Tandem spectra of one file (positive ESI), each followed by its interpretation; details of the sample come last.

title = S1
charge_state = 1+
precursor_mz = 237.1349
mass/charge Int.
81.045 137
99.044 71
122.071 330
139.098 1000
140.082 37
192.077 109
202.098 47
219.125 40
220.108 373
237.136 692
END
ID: Best ion formula, uncertain: C11H17N4O2+. Another ion of the same compound would help confirm this. (p = 0.70). Retention time: 0.9 min.
Peak assignments: 237.136 = C11H17N4O2+ (precursor) | 220.108 = C11H14N3O2+ (loss of NH3) | 219.125 = C11H15N4O+ (loss of H2O) | 202.098 = C11H12N3O+ (loss of H2O + NH3) | 192.077 = C9H10N3O2+ (loss of C2H7N) | 139.098 = C6H11N4+ (loss of C5H6O2) | 122.071 = C6H8N3+ (loss of C5H9NO2) | 99.044 = C5H7O2+ (loss of C6H10N4) | 81.045 = C4H5N2+ (loss of C7H12N2O2)

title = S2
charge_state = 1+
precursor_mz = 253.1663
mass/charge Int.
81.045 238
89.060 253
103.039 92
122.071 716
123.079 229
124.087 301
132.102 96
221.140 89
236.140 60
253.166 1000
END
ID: Composition C12H21N4O2+; not identified further. (p = 0.99). Retention time: 0.9 min.
Peak assignments: 253.166 = C12H21N4O2+ (precursor) | 236.140 = C12H18N3O2+ (loss of NH3) | 132.102 = C6H14NO2+ (loss of C6H7N3) | 124.087 = C6H10N3+ (loss of C6H11NO2) | 123.079 = C6H9N3+• | 122.071 = C6H8N3+ (loss of C6H13NO2) | 81.045 = C4H5N2+ (loss of C8H16N2O2)

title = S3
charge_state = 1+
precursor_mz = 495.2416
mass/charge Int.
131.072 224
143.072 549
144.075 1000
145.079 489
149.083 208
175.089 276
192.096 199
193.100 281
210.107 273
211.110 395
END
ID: No confident match or formula. Retention time: 1.0 min.

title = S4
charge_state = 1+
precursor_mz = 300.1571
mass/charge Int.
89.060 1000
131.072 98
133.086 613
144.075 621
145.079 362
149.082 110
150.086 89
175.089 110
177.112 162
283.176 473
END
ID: Composition C16H23NNaO3+; not identified further. Another ion of the same compound would help confirm this. (p = 0.94). Retention time: 2.5 min.

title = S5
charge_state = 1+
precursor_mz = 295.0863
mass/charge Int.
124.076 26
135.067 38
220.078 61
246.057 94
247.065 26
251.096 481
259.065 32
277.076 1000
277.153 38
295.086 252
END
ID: Likely formula C12H14N4O3S ([M+H]+, ion C12H15N4O3S+). (p = 0.91). Retention time: 3.7 min.
Peak assignments: 295.086 = C12H15N4O3S+ (precursor) | 277.076 = C12H13N4O2S+ (loss of H2O) | 251.096 = C11H15N4OS+ (loss of CO2)

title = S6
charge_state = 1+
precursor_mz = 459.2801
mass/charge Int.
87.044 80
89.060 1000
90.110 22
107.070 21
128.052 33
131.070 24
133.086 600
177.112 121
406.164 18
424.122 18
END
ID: C20H42O11, seen as [M+H]+; assigned to decaethylene glycol, OCCOCCOCCOCCOCCOCCOCCOCCOCCOCCO. Class: Organooxygen compounds. (p = 0.91). Retention time: 4.0 min.
Chance of each structure for C20H42O11 [M+H]+: decaethylene glycol, OCCOCCOCCOCCOCCOCCOCCOCCOCCOCCO: 0.91 | none of these: 0.09
Peak assignments: 177.112 = C8H17O4+ (*CCOCCOCCOCCO) | 133.086 = C6H13O3+ (*CCOCCOCCO) | 89.060 = C4H9O2+ (*CCOCCO) | 87.044 = C4H7O2+

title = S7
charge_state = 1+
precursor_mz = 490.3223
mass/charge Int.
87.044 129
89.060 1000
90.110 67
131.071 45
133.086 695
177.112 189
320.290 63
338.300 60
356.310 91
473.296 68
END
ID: Likely formula C21H44O11 ([M+NH4]+, ion C21H48NO11+). Class: Organooxygen compounds. (p = 0.94). Retention time: 4.5 min.
Chance of each structure for C21H44O11 [M+NH4]+: COCCOCCOCCOCCOCCOCCOCCOCCOCCOCCO: 0.30 | OCCOCCOCCOCCOCCCOCCOCCOCCOCCOCCO (in silico): 0.03 | CC(O)COCCOCCOCCOCCOCCOCCOCCOCCOCCO: 0.03 | none of these: 0.64
Peak assignments: 473.296 = C21H45O11+ (loss of NH3) | 177.112 = C8H17O4+ | 133.086 = C6H13O3+ | 131.071 = C6H11O3+ | 89.060 = C4H9O2+ | 87.044 = C4H7O2+

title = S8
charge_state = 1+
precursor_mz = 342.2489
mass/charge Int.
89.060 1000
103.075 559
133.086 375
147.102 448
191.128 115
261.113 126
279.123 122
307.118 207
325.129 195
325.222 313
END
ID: Likely formula C15H32O7 ([M+NH4]+, ion C15H36NO7+). Class: Organooxygen compounds. (p = 0.93). Retention time: 4.6 min.
Peak assignments: 325.222 = C15H33O7+ (loss of NH3) | 147.102 = C7H15O3+ (loss of C8H21NO4) | 133.086 = C6H13O3+ | 103.075 = C5H11O2+ | 89.060 = C4H9O2+

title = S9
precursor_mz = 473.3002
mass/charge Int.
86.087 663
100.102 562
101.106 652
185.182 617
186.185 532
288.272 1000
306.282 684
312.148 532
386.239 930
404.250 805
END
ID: No confident match or formula. Retention time: 4.7 min.

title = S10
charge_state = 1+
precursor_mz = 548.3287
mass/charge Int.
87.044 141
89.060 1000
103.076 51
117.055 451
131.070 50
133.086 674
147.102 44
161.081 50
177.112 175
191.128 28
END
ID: Likely formula C23H46O13 ([M+NH4]+, ion C23H50NO13+). Class: Carboxylic acids and derivatives. (p = 0.96). Retention time: 5.0 min.
Chance of each structure for C23H46O13 [M+NH4]+: O=C(O)CCOCCOCCOCCOCCOCCOCCOCCOCCOCCOCCO: 0.20 | COC(=O)COCCOCCOCCOCCOCCOCCOCCOCCOCCOCCO: 0.12 | O=COCCOCCOCCOCCOCCOCCOCCOCCOCCOCCOCCO (in silico): 0.11 | none of these: 0.57
Peak assignments: 177.112 = C8H17O4+ | 161.081 = C7H13O4+ | 147.102 = C7H15O3+ | 133.086 = C6H13O3+ | 131.070 = C6H11O3+ | 117.055 = C5H9O3+ | 103.076 = C5H11O2+ | 89.060 = C4H9O2+ | 87.044 = C4H7O2+

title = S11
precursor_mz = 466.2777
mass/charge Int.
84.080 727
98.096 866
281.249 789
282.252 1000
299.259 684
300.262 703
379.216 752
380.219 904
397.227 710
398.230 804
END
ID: Not annotated. Retention time: 5.2 min.

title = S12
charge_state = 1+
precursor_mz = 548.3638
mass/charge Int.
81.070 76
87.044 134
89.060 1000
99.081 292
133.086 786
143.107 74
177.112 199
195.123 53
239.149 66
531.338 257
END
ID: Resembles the [M+NH4]+ spectrum of dodecaethylene glycol (OCCOCCOCCOCCOCCOCCOCCOCCOCCOCCOCCOCCO, m/z 564.3590); the precursor differs by -O. That gives C24H50O12 ([M+NH4]+). The scaffold is a hypothesis. Retention time: 5.3 min.
Peak assignments: 531.338 = C24H51O12+ (loss of NH3) | 177.112 = C8H17O4+ | 133.086 = C6H13O3+ | 89.060 = C4H9O2+ | 87.044 = C4H7O2+

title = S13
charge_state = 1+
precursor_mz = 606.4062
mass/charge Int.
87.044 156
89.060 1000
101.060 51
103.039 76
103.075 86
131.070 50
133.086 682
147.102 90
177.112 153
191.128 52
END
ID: Likely formula C27H56O13 ([M+NH4]+, ion C27H60NO13+). Class: Organooxygen compounds. (p = 0.98). Retention time: 5.6 min.
Peak assignments: 191.128 = C9H19O4+ | 177.112 = C8H17O4+ | 147.102 = C7H15O3+ | 133.086 = C6H13O3+ | 131.070 = C6H11O3+ | 103.075 = C5H11O2+ | 103.039 = C4H7O3+ | 101.060 = C5H9O2+ | 89.060 = C4H9O2+ | 87.044 = C4H7O2+

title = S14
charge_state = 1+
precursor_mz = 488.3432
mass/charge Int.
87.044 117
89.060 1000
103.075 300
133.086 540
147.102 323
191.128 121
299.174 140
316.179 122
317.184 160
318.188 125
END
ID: Likely formula C22H46O10 ([M+NH4]+, ion C22H50NO10+). Class: Organooxygen compounds. (p = 0.93). Retention time: 5.6 min.
Peak assignments: 191.128 = C9H19O4+ | 147.102 = C7H15O3+ | 133.086 = C6H13O3+ | 103.075 = C5H11O2+ | 89.060 = C4H9O2+ | 87.044 = C4H7O2+

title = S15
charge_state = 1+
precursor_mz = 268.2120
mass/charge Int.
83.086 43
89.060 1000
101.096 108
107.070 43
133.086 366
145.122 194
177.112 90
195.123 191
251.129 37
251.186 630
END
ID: C12H26O5, seen as [M+NH4]+; assigned to Tetraethyleneglycol monobutyl ether, CCCCOCCOCCOCCOCCO. Class: Organooxygen compounds. (p = 0.92). Retention time: 5.7 min.
Chance of each structure for C12H26O5 [M+NH4]+: Tetraethyleneglycol monobutyl ether, CCCCOCCOCCOCCOCCO: 0.92 | none of these: 0.08
Peak assignments: 251.186 = C12H27O5+ (loss of NH3) | 195.123 = C8H19O5+ (*OCCOCCOCCOCCO) | 145.122 = C8H17O2+ (*CCOCCOCCCC) | 133.086 = C6H13O3+ (*CCOCCOCCO) | 107.070 = C4H11O3+ (*OCCOCCO) | 101.096 = C6H13O+ (*CCOCCCC) | 89.060 = C4H9O2+ (*CCOCCO) | 83.086 = C6H11+ (loss of C6H19NO5)

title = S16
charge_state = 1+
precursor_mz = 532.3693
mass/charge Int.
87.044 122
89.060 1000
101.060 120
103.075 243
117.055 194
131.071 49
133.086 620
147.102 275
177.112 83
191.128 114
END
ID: Likely formula C24H50O11 ([M+NH4]+, ion C24H54NO11+). Class: Organooxygen compounds. (p = 0.95). Retention time: 5.7 min.
Chance of each structure for C24H50O11 [M+NH4]+: COCCOCCOCCOCCOCCOCCOCCOCCOCCOCCOC(C)C: 0.11 | none of these: 0.89
Peak assignments: 191.128 = C9H19O4+ | 177.112 = C8H17O4+ | 147.102 = C7H15O3+ | 133.086 = C6H13O3+ | 131.071 = C6H11O3+ | 117.055 = C5H9O3+ | 103.075 = C5H11O2+ | 101.060 = C5H9O2+ | 89.060 = C4H9O2+ | 87.044 = C4H7O2+

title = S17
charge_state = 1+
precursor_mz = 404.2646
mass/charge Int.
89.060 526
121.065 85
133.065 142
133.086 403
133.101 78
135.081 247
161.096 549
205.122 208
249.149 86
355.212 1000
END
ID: Likely formula C20H34O7 ([M+NH4]+, ion C20H38NO7+). (p = 0.95). Retention time: 7.3 min.
Peak assignments: 355.212 = C19H31O6+ (loss of CH7NO) | 205.122 = C13H17O2+ (loss of C7H21NO5) | 161.096 = C11H13O+ | 135.081 = C9H11O+ | 133.101 = C10H13+ | 133.086 = C6H13O3+ | 133.065 = C9H9O+ | 121.065 = C8H9O+ | 89.060 = C4H9O2+

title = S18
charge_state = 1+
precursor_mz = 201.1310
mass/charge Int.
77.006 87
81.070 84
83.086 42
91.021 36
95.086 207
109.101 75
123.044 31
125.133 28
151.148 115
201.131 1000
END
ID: Composition C11H21OS+; not identified further. (p = 0.99). Retention time: 7.3 min.
Peak assignments: 201.131 = C11H21OS+ (precursor) | 151.148 = C11H19+ (loss of H2OS) | 125.133 = C9H17+ (loss of C2H4OS) | 109.101 = C8H13+ (loss of C3H8OS) | 95.086 = C7H11+ (loss of C4H10OS) | 91.021 = C3H7OS+ (loss of C8H14) | 83.086 = C6H11+ (loss of C5H10OS) | 81.070 = C6H9+ (loss of C5H12OS) | 77.006 = C2H5OS+ (loss of C9H16)

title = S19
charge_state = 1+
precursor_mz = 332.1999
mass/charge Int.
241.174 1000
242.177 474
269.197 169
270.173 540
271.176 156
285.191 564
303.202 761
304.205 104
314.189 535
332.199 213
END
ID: Not annotated. Retention time: 7.4 min.

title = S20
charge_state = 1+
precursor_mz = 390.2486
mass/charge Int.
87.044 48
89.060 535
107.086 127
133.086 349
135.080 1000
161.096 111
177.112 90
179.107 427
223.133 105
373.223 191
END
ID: Likely formula C19H32O7 ([M+NH4]+, ion C19H36NO7+). (p = 0.93). Retention time: 7.5 min.
Chance of each structure for C19H32O7 [M+NH4]+: Cc1ccc(OCCOCCOCCOCCOCCOCCO)cc1 (in silico): 0.10 | Cc1cccc(OCCOCCOCCOCCOCCOCCO)c1 (in silico): 0.03 | none of these: 0.87
Peak assignments: 373.223 = C19H33O7+ (loss of NH3) | 179.107 = C11H15O2+ | 177.112 = C8H17O4+ | 161.096 = C11H13O+ | 135.080 = C9H11O+ | 133.086 = C6H13O3+ | 107.086 = C8H11+ | 89.060 = C4H9O2+ | 87.044 = C4H7O2+

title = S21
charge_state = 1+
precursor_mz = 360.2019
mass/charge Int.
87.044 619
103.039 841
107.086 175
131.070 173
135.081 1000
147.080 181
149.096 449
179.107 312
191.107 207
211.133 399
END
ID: Likely formula C17H26O7 ([M+NH4]+, ion C17H30NO7+). (p = 0.96). Retention time: 7.6 min.
Peak assignments: 211.133 = C12H19O3+ (loss of C5H11NO4) | 191.107 = C12H15O2+ (loss of C5H15NO5) | 179.107 = C11H15O2+ (loss of C6H15NO5) | 149.096 = C10H13O+ | 147.080 = C10H11O+ | 135.081 = C9H11O+ | 131.070 = C6H11O3+ | 107.086 = C8H11+ | 103.039 = C4H7O3+ | 87.044 = C4H7O2+

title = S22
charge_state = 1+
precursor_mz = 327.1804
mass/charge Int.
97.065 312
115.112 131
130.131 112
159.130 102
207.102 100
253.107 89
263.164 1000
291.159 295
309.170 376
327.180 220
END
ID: Composition C17H27O6+; not identified further. (p = 0.99). Retention time: 7.6 min.
Peak assignments: 327.180 = C17H27O6+ (precursor) | 309.170 = C17H25O5+ (loss of H2O) | 291.159 = C17H23O4+ (loss of 2 H2O) | 263.164 = C16H23O3+ (loss of CH2O2 + H2O) | 253.107 = C13H17O5+ (loss of C4H10O) | 207.102 = C12H15O3+ (loss of C5H12O3) | 115.112 = C7H15O+ | 97.065 = C6H9O+

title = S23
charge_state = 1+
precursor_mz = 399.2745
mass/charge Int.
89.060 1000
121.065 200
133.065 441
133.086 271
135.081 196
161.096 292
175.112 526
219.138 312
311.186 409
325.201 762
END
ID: Likely formula C22H38O6 ([M+H]+, ion C22H39O6+). (p = 1.00). Retention time: 8.9 min.
Peak assignments: 325.201 = C18H29O5+ (loss of C4H10O) | 311.186 = C17H27O5+ (loss of C5H12O) | 219.138 = C14H19O2+ (loss of C8H20O4) | 175.112 = C12H15O+ | 161.096 = C11H13O+ | 135.081 = C9H11O+ | 133.065 = C9H9O+ | 121.065 = C8H9O+

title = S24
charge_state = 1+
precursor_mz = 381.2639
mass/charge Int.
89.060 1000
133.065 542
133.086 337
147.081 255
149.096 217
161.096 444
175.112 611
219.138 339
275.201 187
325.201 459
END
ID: Composition C22H37O5+; not identified further. (p = 0.99). Retention time: 8.9 min.
Peak assignments: 325.201 = C18H29O5+ (loss of C4H8) | 275.201 = C18H27O2+ (loss of C4H10O3) | 219.138 = C14H19O2+ (loss of C8H18O3) | 175.112 = C12H15O+ | 161.096 = C11H13O+ | 149.096 = C10H13O+ | 147.081 = C10H11O+ | 133.065 = C9H9O+

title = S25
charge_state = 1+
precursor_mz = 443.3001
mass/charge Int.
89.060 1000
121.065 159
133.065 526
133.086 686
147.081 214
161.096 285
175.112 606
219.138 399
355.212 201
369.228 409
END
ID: Likely formula C24H42O7 ([M+H]+, ion C24H43O7+). (p = 0.99). Retention time: 9.0 min.
Peak assignments: 369.228 = C20H33O6+ (loss of C4H10O) | 355.212 = C19H31O6+ (loss of C5H12O) | 219.138 = C14H19O2+ | 175.112 = C12H15O+ | 161.096 = C11H13O+ | 147.081 = C10H11O+ | 133.065 = C9H9O+ | 121.065 = C8H9O+

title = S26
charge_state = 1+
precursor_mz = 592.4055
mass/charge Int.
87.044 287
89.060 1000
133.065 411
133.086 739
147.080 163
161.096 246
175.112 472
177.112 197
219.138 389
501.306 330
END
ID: Likely formula C30H54O10 ([M+NH4]+, ion C30H58NO10+). (p = 0.97). Retention time: 9.0 min.
Peak assignments: 219.138 = C14H19O2+ | 177.112 = C8H17O4+ | 175.112 = C12H15O+ | 161.096 = C11H13O+ | 147.080 = C10H11O+ | 133.086 = C6H13O3+ | 133.065 = C9H9O+ | 89.060 = C4H9O2+ | 87.044 = C4H7O2+

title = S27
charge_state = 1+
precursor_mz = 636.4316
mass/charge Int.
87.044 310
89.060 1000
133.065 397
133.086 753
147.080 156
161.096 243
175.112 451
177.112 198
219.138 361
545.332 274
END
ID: Likely formula C32H58O11 ([M+NH4]+, ion C32H62NO11+). (p = 0.98). Retention time: 9.1 min.
Peak assignments: 219.138 = C14H19O2+ | 177.112 = C8H17O4+ | 175.112 = C12H15O+ | 161.096 = C11H13O+ | 147.080 = C10H11O+ | 133.086 = C6H13O3+ | 133.065 = C9H9O+ | 89.060 = C4H9O2+ | 87.044 = C4H7O2+

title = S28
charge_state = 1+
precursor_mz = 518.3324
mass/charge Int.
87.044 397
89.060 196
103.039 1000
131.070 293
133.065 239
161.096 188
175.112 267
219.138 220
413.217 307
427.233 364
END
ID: Likely formula C26H44O9 ([M+NH4]+, ion C26H48NO9+). (p = 0.97). Retention time: 9.1 min.
Peak assignments: 219.138 = C14H19O2+ | 175.112 = C12H15O+ | 161.096 = C11H13O+ | 133.065 = C9H9O+ | 131.070 = C6H11O3+ | 103.039 = C4H7O3+ | 89.060 = C4H9O2+ | 87.044 = C4H7O2+

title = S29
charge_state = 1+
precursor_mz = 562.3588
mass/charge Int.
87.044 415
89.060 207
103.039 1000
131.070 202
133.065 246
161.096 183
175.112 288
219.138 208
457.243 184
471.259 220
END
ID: Likely formula C28H48O10 ([M+NH4]+, ion C28H52NO10+). Class: Benzene and substituted derivatives. (p = 0.97). Retention time: 9.2 min.
Peak assignments: 219.138 = C14H19O2+ | 175.112 = C12H15O+ | 161.096 = C11H13O+ | 133.065 = C9H9O+ | 131.070 = C6H11O3+ | 103.039 = C4H7O3+ | 89.060 = C4H9O2+ | 87.044 = C4H7O2+

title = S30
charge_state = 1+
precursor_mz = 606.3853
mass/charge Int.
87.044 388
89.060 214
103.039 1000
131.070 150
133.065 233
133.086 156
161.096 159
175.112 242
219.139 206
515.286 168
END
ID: Likely formula C30H52O11 ([M+NH4]+, ion C30H56NO11+). Class: Benzene and substituted derivatives. (p = 0.99). Retention time: 9.2 min.
Peak assignments: 219.139 = C14H19O2+ | 175.112 = C12H15O+ | 161.096 = C11H13O+ | 133.086 = C6H13O3+ | 133.065 = C9H9O+ | 131.070 = C6H11O3+ | 103.039 = C4H7O3+ | 89.060 = C4H9O2+ | 87.044 = C4H7O2+

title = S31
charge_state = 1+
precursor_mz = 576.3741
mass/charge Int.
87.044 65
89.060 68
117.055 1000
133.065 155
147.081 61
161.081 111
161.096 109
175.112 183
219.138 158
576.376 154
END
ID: Likely formula C29H50O10 ([M+NH4]+, ion C29H54NO10+). Class: Benzene and substituted derivatives. (p = 0.99). Retention time: 9.8 min.
Peak assignments: 576.376 = C29H54NO10+ (precursor) | 219.138 = C14H19O2+ | 175.112 = C12H15O+ | 161.096 = C11H13O+ | 161.081 = C7H13O4+ | 147.081 = C10H11O+ | 133.065 = C9H9O+ | 117.055 = C5H9O3+ | 89.060 = C4H9O2+ | 87.044 = C4H7O2+

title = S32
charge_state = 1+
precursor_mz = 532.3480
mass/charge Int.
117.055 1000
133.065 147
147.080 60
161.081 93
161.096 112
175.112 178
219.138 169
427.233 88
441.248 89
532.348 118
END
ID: Likely formula C27H46O9 ([M+NH4]+, ion C27H50NO9+). Class: Benzene and substituted derivatives. (p = 0.99). Retention time: 9.8 min.
Peak assignments: 532.348 = C27H50NO9+ (precursor) | 219.138 = C14H19O2+ | 175.112 = C12H15O+ | 161.096 = C11H13O+ | 161.081 = C7H13O4+ | 147.080 = C10H11O+ | 133.065 = C9H9O+ | 117.055 = C5H9O3+

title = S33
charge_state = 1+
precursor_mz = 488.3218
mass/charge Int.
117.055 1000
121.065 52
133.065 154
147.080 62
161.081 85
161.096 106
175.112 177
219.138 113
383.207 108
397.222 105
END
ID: Likely formula C25H42O8 ([M+NH4]+, ion C25H46NO8+). (p = 0.99). Retention time: 9.8 min.
Peak assignments: 219.138 = C14H19O2+ | 175.112 = C12H15O+ | 161.096 = C11H13O+ | 161.081 = C7H13O4+ | 147.080 = C10H11O+ | 133.065 = C9H9O+ | 121.065 = C8H9O+ | 117.055 = C5H9O3+

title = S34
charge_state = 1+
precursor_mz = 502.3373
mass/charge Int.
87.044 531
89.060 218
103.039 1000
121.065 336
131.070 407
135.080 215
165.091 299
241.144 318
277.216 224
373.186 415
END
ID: Composition C26H48NO8+; not identified further. (p = 0.99). Retention time: 10.5 min.
Peak assignments: 373.186 = C18H29O8+ (loss of C8H19N) | 277.216 = C18H29O2+ | 241.144 = C13H21O4+ | 165.091 = C10H13O2+ | 135.080 = C9H11O+ | 131.070 = C6H11O3+ | 121.065 = C8H9O+ | 103.039 = C4H7O3+ | 89.060 = C4H9O2+ | 87.044 = C4H7O2+

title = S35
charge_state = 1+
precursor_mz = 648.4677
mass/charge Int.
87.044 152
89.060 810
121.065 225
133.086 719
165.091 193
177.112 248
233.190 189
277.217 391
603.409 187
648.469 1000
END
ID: Likely formula C34H62O10 ([M+NH4]+, ion C34H66NO10+). Class: Benzene and substituted derivatives. (p = 0.94). Retention time: 10.5 min.
Chance of each structure for C34H62O10 [M+NH4]+: CCOCCOCCOCCOCCOCCOCCOCCOCCOCCOc1ccc(C(C)(C)CC(C)(C)C)cc1 (in silico): 0.19 | none of these: 0.81
Peak assignments: 648.469 = C34H66NO10+ (precursor) | 603.409 = C32H59O10+ (loss of C2H7N) | 277.217 = C18H29O2+ | 233.190 = C16H25O+ | 165.091 = C10H13O2+ | 121.065 = C8H9O+ | 87.044 = C4H7O2+

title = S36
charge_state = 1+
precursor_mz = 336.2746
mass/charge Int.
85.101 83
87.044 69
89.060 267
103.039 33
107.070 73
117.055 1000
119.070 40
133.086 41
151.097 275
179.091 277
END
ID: Composition C17H38NO5+; not identified further. (p = 1.00). Retention time: 10.9 min.
Peak assignments: 179.091 = C7H15O5+ (loss of C10H23N) | 151.097 = C6H15O4+ (loss of C11H23NO) | 117.055 = C5H9O3+ | 107.070 = C4H11O3+ | 87.044 = C4H7O2+ | 85.101 = C6H13+

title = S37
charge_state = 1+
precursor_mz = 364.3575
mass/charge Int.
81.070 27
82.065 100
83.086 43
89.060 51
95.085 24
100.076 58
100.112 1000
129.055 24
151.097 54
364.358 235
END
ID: Likely formula C24H45NO ([M+H]+, ion C24H46NO+). (p = 0.71). Retention time: 12.5 min.
Peak assignments: 364.358 = C24H46NO+ (precursor) | 100.112 = C6H14N+ | 100.076 = C5H10NO+ | 83.086 = C6H11+ | 82.065 = C5H8N+

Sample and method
Source given for the study: environmental samples
Instrument: Q Exactive
Study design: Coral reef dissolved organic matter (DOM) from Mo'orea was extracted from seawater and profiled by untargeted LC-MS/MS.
Method: Q Exactive LC-MS/MS, PPL extract
Material: seawater DOM (PPL extract)
Setting: coral reef, Mo'orea
Data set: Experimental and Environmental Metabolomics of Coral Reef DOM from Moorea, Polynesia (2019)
